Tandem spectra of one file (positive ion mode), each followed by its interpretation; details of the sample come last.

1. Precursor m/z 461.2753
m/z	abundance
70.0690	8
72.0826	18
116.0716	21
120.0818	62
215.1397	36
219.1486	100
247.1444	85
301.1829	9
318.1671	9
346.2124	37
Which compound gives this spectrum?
Ion C24H37N4O5+, likely [M+H]+ of C24H36N4O5; structure open. Likely class: Polypeptides. Confidence 0.96. tR 12.8 min.
Candidates for C24H36N4O5 [M+H]+, with the chance of each: CC(C)C(NC(=O)C(N)Cc1ccccc1)C(=O)NC(C(=O)N1CCCC1C(=O)O)C(C)C (in silico): 0.13 | CC(C)C(N)C(=O)NC(Cc1ccccc1)C(=O)NC(C(=O)N1CCCC1C(=O)O)C(C)C (in silico): 0.03 | none of these: 0.84
Assigned peaks: m/z 116.0716 C5H10NO2+ | m/z 120.0818 C8H10N+ | m/z 215.1397 C10H19N2O3+ | m/z 219.1486 C13H19N2O+ | m/z 247.1444 C14H19N2O2+ | m/z 346.2124 C19H28N3O3+

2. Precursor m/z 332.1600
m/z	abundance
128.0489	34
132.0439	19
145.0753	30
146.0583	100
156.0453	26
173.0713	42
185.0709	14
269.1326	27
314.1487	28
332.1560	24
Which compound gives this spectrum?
Ion C17H22N3O4+, likely [M+H]+ of C17H21N3O4; structure open. Confidence 0.91. tR 12.8 min.
Assigned peaks: m/z 128.0489 C9H6N+ | m/z 132.0439 C8H6NO+ | m/z 145.0753 C9H9N2+ | m/z 156.0453 C10H6NO+ | m/z 173.0713 C10H9N2O+ | m/z 185.0709 C11H9N2O+ | m/z 314.1487 C17H20N3O3+ (loss of H2O)

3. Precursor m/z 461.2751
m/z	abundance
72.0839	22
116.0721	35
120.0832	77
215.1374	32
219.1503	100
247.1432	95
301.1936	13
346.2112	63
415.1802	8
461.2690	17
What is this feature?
Ion C24H37N4O5+, likely [M+H]+ of C24H36N4O5; structure open. Likely class: Polypeptides. Confidence 0.95. tR 12.8 min.
Candidates for C24H36N4O5 [M+H]+, with the chance of each: CC(C)C(NC(=O)C(N)Cc1ccccc1)C(=O)NC(C(=O)N1CCCC1C(=O)O)C(C)C (in silico): 0.13 | CC(C)C(N)C(=O)NC(Cc1ccccc1)C(=O)NC(C(=O)N1CCCC1C(=O)O)C(C)C (in silico): 0.03 | none of these: 0.84
Assigned peaks: m/z 219.1503 C13H19N2O+ | m/z 247.1432 C14H19N2O2+ | m/z 301.1936 C18H25N2O2+ | m/z 346.2112 C19H28N3O3+

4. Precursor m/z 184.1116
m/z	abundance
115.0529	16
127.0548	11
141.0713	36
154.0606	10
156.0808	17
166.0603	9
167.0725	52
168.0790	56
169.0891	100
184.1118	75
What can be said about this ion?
Ion C13H14N+, likely [M+H]+ of C13H13N; structure open. Likely class: Pyridines and derivatives. Confidence 0.97. tR 12.9 min.
Assigned peaks: m/z 127.0548 C10H7+ (loss of C3H7N) | m/z 141.0713 C11H9+ (loss of C2H5N) | m/z 156.0808 C11H10N+ (loss of C2H4) | m/z 169.0891 C12H11N+• | m/z 184.1118 C13H14N+ precursor

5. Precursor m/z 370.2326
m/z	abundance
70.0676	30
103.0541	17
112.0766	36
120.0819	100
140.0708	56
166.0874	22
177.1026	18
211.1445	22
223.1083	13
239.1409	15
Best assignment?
Ion C18H32N3O5+, likely [M+H]+ of C18H31N3O5; structure open. Confidence 0.95. tR 12.9 min.
Assigned peaks: m/z 103.0541 C8H7+ | m/z 112.0766 C6H10NO+ | m/z 120.0819 C8H10N+ | m/z 140.0708 C7H10NO2+ | m/z 166.0874 C9H12NO2+ | m/z 177.1026 C10H13N2O+ | m/z 211.1445 C11H19N2O2+ | m/z 223.1083 C11H15N2O3+ | m/z 239.1409 C12H19N2O3+

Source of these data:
Source given for the study: vinegar
Mass spectrometer: Agilent 5977B,  TripleTOF5600
Material: commercial vinegar
Study: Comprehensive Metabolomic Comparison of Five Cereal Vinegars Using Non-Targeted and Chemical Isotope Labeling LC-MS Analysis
Tags: GC-MS, LC-MS
